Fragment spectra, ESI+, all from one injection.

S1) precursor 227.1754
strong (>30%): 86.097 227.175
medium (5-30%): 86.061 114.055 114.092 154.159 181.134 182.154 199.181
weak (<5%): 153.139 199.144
The ion is C12H23N2O2+. Class: Carboxylic acids and derivatives. (p = 1.00). Elutes at 4.5 min.
Assigned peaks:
  m/z 86.061 C4H8NO+
  m/z 86.097 C5H12N+
  m/z 114.055 C5H8NO2+
  m/z 114.092 C6H12NO+
  m/z 153.139 C9H17N2+
  m/z 154.159 C10H20N+
  m/z 181.134 C10H17N2O+
  m/z 182.154 C11H20NO+
  m/z 199.144 C10H19N2O2+
  m/z 199.181 C11H23N2O+
  m/z 227.175 C12H23N2O2+ (precursor)

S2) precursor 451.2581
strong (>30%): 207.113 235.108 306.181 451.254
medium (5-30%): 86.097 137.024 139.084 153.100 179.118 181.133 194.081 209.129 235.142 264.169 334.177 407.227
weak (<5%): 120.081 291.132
No confident match or formula. Elutes at 4.5 min.

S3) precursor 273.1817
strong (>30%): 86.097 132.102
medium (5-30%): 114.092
Likely formula C13H24N2O4 ([M+H]+, ion C13H25N2O4+). Class: Carboxylic acids and derivatives. (p = 0.99). Elutes at 4.5 min.
Assigned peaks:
  m/z 86.097 C5H12N+
  m/z 114.092 C6H12NO+
  m/z 132.102 C6H14NO2+

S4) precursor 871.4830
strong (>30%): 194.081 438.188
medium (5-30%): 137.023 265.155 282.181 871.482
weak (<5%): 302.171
No annotation. Elutes at 4.6 min.

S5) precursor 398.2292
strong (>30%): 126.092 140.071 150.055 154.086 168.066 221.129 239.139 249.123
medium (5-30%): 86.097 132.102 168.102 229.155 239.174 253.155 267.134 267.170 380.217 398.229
Best ion formula, uncertain: C19H32N3O6+. (p = 0.78). Elutes at 4.6 min.
Assigned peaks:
  m/z 86.097 C5H12N+
  m/z 126.092 C7H12NO+
  m/z 132.102 C6H14NO2+
  m/z 140.071 C7H10NO2+
  m/z 150.055 C8H8NO2+
  m/z 154.086 C8H12NO2+
  m/z 168.066 C8H10NO3+
  m/z 168.102 C9H14NO2+
  m/z 221.129 C12H17N2O2+
  m/z 229.155 C11H21N2O3+
  m/z 239.139 C12H19N2O3+
  m/z 249.123 C13H17N2O3+
  m/z 253.155 C13H21N2O3+
  m/z 267.134 C13H19N2O4+
  m/z 267.170 C14H23N2O3+
  m/z 380.217 C19H30N3O5+
  m/z 398.229 C19H32N3O6+ (precursor)

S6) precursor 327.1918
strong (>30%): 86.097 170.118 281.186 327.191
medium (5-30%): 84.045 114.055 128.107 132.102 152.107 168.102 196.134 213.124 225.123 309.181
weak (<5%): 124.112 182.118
Likely formula C16H26N2O5 ([M+H]+, ion C16H27N2O5+). Class: Carboxylic acids and derivatives. (p = 0.91). Elutes at 4.6 min.
Assigned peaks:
  m/z 84.045 C4H6NO+
  m/z 86.097 C5H12N+
  m/z 114.055 C5H8NO2+
  m/z 124.112 C8H14N+
  m/z 128.107 C7H14NO+
  m/z 132.102 C6H14NO2+
  m/z 152.107 C9H14NO+
  m/z 168.102 C9H14NO2+
  m/z 170.118 C9H16NO2+
  m/z 182.118 C10H16NO2+
  m/z 196.134 C11H18NO2+
  m/z 213.124 C10H17N2O3+
  m/z 225.123 C11H17N2O3+
  m/z 281.186 C15H25N2O3+
  m/z 309.181 C16H25N2O4+
  m/z 327.191 C16H27N2O5+ (precursor)

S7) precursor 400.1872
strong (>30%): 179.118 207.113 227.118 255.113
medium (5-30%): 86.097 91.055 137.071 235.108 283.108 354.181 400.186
Best ion formula, uncertain: C21H26N3O5+. (p = 0.83). Elutes at 4.7 min.
Assigned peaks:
  m/z 86.097 C5H12N+
  m/z 91.055 C7H7+
  m/z 137.071 C7H9N2O+
  m/z 179.118 C10H15N2O+
  m/z 207.113 C11H15N2O2+
  m/z 227.118 C14H15N2O+
  m/z 235.108 C12H15N2O3+
  m/z 255.113 C15H15N2O2+
  m/z 283.108 C16H15N2O3+
  m/z 354.181 C20H24N3O3+
  m/z 400.186 C21H26N3O5+ (precursor)

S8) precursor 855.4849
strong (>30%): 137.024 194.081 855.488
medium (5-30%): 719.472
No annotation. Elutes at 4.7 min.

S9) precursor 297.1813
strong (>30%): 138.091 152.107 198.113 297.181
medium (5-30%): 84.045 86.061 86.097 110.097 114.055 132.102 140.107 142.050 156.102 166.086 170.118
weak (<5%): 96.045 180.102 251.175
The ion is C15H25N2O4+. (p = 0.99). Elutes at 4.7 min.
Assigned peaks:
  m/z 84.045 C4H6NO+
  m/z 86.061 C4H8NO+
  m/z 86.097 C5H12N+
  m/z 96.045 C5H6NO+
  m/z 110.097 C7H12N+
  m/z 114.055 C5H8NO2+
  m/z 132.102 C6H14NO2+
  m/z 138.091 C8H12NO+
  m/z 140.107 C8H14NO+
  m/z 142.050 C6H8NO3+
  m/z 152.107 C9H14NO+
  m/z 156.102 C8H14NO2+
  m/z 166.086 C9H12NO2+
  m/z 170.118 C9H16NO2+
  m/z 180.102 C10H14NO2+
  m/z 198.113 C10H16NO3+
  m/z 251.175 C14H23N2O2+
  m/z 297.181 C15H25N2O4+ (precursor)

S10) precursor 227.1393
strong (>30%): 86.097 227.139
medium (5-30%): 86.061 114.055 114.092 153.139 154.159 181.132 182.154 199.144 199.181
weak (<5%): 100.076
The ion is C11H19N2O3+. Class: Carboxylic acids and derivatives. (p = 1.00). Elutes at 4.7 min.
Assigned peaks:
  m/z 86.061 C4H8NO+
  m/z 86.097 C5H12N+
  m/z 100.076 C5H10NO+
  m/z 114.055 C5H8NO2+
  m/z 114.092 C6H12NO+
  m/z 153.139 C9H17N2+
  m/z 199.144 C10H19N2O2+
  m/z 227.139 C11H19N2O3+ (precursor)

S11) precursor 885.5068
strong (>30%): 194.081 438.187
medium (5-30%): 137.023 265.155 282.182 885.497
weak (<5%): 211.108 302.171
Unknown. Elutes at 4.8 min.

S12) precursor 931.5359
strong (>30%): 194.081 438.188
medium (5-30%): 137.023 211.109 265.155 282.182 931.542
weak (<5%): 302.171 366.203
Unassigned. Elutes at 4.8 min.

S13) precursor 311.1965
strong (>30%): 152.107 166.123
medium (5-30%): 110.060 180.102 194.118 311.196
Likely formula C16H26N2O4 ([M+H]+, ion C16H27N2O4+). Class: Carboxylic acids and derivatives. (p = 0.81). Elutes at 4.8 min.
Assigned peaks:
  m/z 110.060 C6H8NO+
  m/z 152.107 C9H14NO+
  m/z 166.123 C10H16NO+
  m/z 180.102 C10H14NO2+
  m/z 194.118 C11H16NO2+
  m/z 311.196 C16H27N2O4+ (precursor)

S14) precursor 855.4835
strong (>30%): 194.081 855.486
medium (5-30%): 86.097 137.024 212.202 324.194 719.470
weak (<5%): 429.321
Unknown. Elutes at 4.8 min.

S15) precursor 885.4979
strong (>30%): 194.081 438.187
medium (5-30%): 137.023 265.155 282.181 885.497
No annotation. Elutes at 4.8 min.

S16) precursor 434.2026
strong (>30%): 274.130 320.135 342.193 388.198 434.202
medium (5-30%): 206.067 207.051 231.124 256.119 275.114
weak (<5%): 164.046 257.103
Not annotated. Elutes at 4.8 min.

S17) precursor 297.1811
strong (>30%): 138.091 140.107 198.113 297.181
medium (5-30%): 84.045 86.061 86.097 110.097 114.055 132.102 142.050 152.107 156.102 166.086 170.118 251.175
The ion is C15H25N2O4+. (p = 0.99). Elutes at 4.8 min.
Assigned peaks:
  m/z 84.045 C4H6NO+
  m/z 86.061 C4H8NO+
  m/z 86.097 C5H12N+
  m/z 110.097 C7H12N+
  m/z 114.055 C5H8NO2+
  m/z 132.102 C6H14NO2+
  m/z 138.091 C8H12NO+
  m/z 140.107 C8H14NO+
  m/z 142.050 C6H8NO3+
  m/z 152.107 C9H14NO+
  m/z 156.102 C8H14NO2+
  m/z 166.086 C9H12NO2+
  m/z 170.118 C9H16NO2+
  m/z 198.113 C10H16NO3+
  m/z 251.175 C14H23N2O2+
  m/z 297.181 C15H25N2O4+ (precursor)

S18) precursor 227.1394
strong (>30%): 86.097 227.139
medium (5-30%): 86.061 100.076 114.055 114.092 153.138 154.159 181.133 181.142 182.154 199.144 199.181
Likely formula C11H18N2O3 ([M+H]+, ion C11H19N2O3+). Class: Carboxylic acids and derivatives. (p = 0.86). Elutes at 4.8 min.
Assigned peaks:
  m/z 86.061 C4H8NO+
  m/z 86.097 C5H12N+
  m/z 100.076 C5H10NO+
  m/z 114.055 C5H8NO2+
  m/z 114.092 C6H12NO+
  m/z 153.138 C9H17N2+
  m/z 181.133 C10H17N2O+
  m/z 199.144 C10H19N2O2+
  m/z 227.139 C11H19N2O3+ (precursor)
Candidates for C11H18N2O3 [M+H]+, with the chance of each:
  cyclo(L-Leu-L-4-Hyp), CC(C)CC1NC(=O)C2CC(O)CN2C1=O, p=0.15
  CC(C)CC1NC(=O)C2C(O)CCN2C1=O, p=0.11
  CCC(C)C1NC(=O)C2CC(O)CN2C1=O, p=0.06
  CCC(C)C1NC(=O)C2C(O)CCN2C1=O, p=0.04
  CC(C)CC1N=C(O)C2CCC(O)N2C1=O, p=0.03
  other, p=0.61

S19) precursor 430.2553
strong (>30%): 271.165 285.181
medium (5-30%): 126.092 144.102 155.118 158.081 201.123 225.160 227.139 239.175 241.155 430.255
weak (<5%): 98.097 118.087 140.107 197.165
Likely formula C20H35N3O7 ([M+H]+, ion C20H36N3O7+). Class: Carboxylic acids and derivatives. (p = 0.98). Elutes at 4.9 min.
Assigned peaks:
  m/z 98.097 C6H12N+
  m/z 118.087 C5H12NO2+
  m/z 126.092 C7H12NO+
  m/z 140.107 C8H14NO+
  m/z 144.102 C7H14NO2+
  m/z 155.118 C8H15N2O+
  m/z 158.081 C7H12NO3+
  m/z 197.165 C11H21N2O+
  m/z 201.123 C9H17N2O3+
  m/z 225.160 C12H21N2O2+
  m/z 227.139 C11H19N2O3+
  m/z 239.175 C13H23N2O2+
  m/z 241.155 C12H21N2O3+
  m/z 271.165 C13H23N2O4+
  m/z 285.181 C14H25N2O4+
  m/z 430.255 C20H36N3O7+ (precursor)

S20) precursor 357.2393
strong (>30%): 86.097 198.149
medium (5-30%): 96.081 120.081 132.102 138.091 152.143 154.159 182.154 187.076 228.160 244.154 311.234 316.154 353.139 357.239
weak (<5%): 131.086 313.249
Likely formula C18H32N2O5 ([M+H]+, ion C18H33N2O5+). Class: Carboxylic acids and derivatives. (p = 0.95). Elutes at 4.9 min.
Assigned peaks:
  m/z 86.097 C5H12N+
  m/z 96.081 C6H10N+
  m/z 120.081 C8H10N+
  m/z 131.086 C10H11+
  m/z 132.102 C6H14NO2+
  m/z 138.091 C8H12NO+
  m/z 152.143 C10H18N+
  m/z 154.159 C10H20N+
  m/z 182.154 C11H20NO+
  m/z 187.076 C12H11O2+
  m/z 198.149 C11H20NO2+
  m/z 228.160 C12H22NO3+
  m/z 244.154 C12H22NO4+
  m/z 311.234 C17H31N2O3+
  m/z 313.249 C17H33N2O3+
  m/z 357.239 C18H33N2O5+ (precursor)

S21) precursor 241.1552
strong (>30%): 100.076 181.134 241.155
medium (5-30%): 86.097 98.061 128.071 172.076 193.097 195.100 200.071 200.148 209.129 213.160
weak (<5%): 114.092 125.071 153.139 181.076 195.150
The ion is C12H21N2O3+. Class: Carboxylic acids and derivatives. (p = 0.99). Elutes at 4.9 min.
Assigned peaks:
  m/z 86.097 C5H12N+
  m/z 98.061 C5H8NO+
  m/z 100.076 C5H10NO+
  m/z 114.092 C6H12NO+
  m/z 125.071 C6H9N2O+
  m/z 128.071 C6H10NO2+
  m/z 153.139 C9H17N2+
  m/z 181.134 C10H17N2O+
  m/z 193.097 C10H13N2O2+
  m/z 195.150 C11H19N2O+
  m/z 209.129 C11H17N2O2+
  m/z 213.160 C11H21N2O2+
  m/z 241.155 C12H21N2O3+ (precursor)

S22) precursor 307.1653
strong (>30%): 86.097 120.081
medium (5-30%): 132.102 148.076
Likely formula C16H22N2O4 ([M+H]+, ion C16H23N2O4+). Class: Carboxylic acids and derivatives. (p = 0.99). Elutes at 4.9 min.
Assigned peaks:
  m/z 86.097 C5H12N+
  m/z 120.081 C8H10N+
  m/z 132.102 C6H14NO2+
  m/z 148.076 C9H10NO+
Candidates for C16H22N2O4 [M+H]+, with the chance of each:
  CC(C)CC(NC(=O)C(Cc1ccccc1)NC=O)C(=O)O (in silico), p=0.13
  other, p=0.87

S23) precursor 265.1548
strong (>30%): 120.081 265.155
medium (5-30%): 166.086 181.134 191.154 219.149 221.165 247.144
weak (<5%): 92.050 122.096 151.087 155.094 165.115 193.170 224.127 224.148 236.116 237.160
The ion is C14H21N2O3+. (p = 0.99). Elutes at 4.9 min.
Assigned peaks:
  m/z 92.050 C6H6N+
  m/z 120.081 C8H10N+
  m/z 122.096 C8H12N+
  m/z 151.087 C8H11N2O+
  m/z 166.086 C9H12NO2+
  m/z 181.134 C10H17N2O+
  m/z 191.154 C12H19N2+
  m/z 193.170 C12H21N2+
  m/z 219.149 C13H19N2O+
  m/z 221.165 C13H21N2O+
  m/z 236.116 C12H16N2O3+•
  m/z 237.160 C13H21N2O2+
  m/z 247.144 C14H19N2O2+
  m/z 265.155 C14H21N2O3+ (precursor)

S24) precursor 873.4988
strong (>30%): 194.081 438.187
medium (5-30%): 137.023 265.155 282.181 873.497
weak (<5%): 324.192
Unassigned. Elutes at 4.9 min.

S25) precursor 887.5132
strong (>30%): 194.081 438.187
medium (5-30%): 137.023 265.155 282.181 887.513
No confident match or formula. Elutes at 4.9 min.

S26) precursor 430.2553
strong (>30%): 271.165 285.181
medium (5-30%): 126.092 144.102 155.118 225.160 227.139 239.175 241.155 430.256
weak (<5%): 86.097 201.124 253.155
Likely formula C20H35N3O7 ([M+H]+, ion C20H36N3O7+). Class: Carboxylic acids and derivatives. (p = 0.98). Elutes at 4.9 min.
Assigned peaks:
  m/z 86.097 C5H12N+
  m/z 126.092 C7H12NO+
  m/z 144.102 C7H14NO2+
  m/z 155.118 C8H15N2O+
  m/z 201.124 C9H17N2O3+
  m/z 225.160 C12H21N2O2+
  m/z 227.139 C11H19N2O3+
  m/z 239.175 C13H23N2O2+
  m/z 241.155 C12H21N2O3+
  m/z 253.155 C13H21N2O3+
  m/z 271.165 C13H23N2O4+
  m/z 285.181 C14H25N2O4+
  m/z 430.256 C20H36N3O7+ (precursor)

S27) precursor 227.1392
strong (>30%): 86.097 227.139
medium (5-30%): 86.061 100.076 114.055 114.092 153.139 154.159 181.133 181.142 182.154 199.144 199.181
Likely formula C11H18N2O3 ([M+H]+, ion C11H19N2O3+). Class: Carboxylic acids and derivatives. (p = 0.86). Elutes at 4.9 min.
Assigned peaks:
  m/z 86.061 C4H8NO+
  m/z 86.097 C5H12N+
  m/z 100.076 C5H10NO+
  m/z 114.055 C5H8NO2+
  m/z 114.092 C6H12NO+
  m/z 153.139 C9H17N2+
  m/z 181.133 C10H17N2O+
  m/z 199.144 C10H19N2O2+
  m/z 227.139 C11H19N2O3+ (precursor)
Candidates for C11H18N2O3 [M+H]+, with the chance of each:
  cyclo(L-Leu-L-4-Hyp), CC(C)CC1NC(=O)C2CC(O)CN2C1=O, p=0.15
  CC(C)CC1NC(=O)C2C(O)CCN2C1=O, p=0.11
  CCC(C)C1NC(=O)C2CC(O)CN2C1=O, p=0.06
  CCC(C)C1NC(=O)C2C(O)CCN2C1=O, p=0.04
  CC(C)CC1N=C(O)C2CCC(O)N2C1=O, p=0.03
  other, p=0.61

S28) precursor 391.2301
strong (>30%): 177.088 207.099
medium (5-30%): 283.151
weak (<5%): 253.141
Hexa(methoxymethyl)melamine, C15H30N6O6, [M+H]+, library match (level 2). SMILES COCN(COC)c1nc(N(COC)COC)nc(N(COC)COC)n1 Isomers are not excluded. (Organonitrogen compounds). Elutes at 5.0 min.
Assigned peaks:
  m/z 177.088 C7H9N6+
  m/z 253.141 C9H21N2O6+

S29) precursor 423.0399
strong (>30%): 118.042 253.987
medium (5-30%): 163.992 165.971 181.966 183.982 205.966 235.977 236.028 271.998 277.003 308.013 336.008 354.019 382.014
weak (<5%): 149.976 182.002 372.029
No confident match or formula. Elutes at 5.0 min.

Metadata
Organism: Alteromonas
Mass spectrometer: Q Exactive
Extract: PPL SPE, acidified to pH 2
Medium: iron-free medium
Genotype: wild type
Project: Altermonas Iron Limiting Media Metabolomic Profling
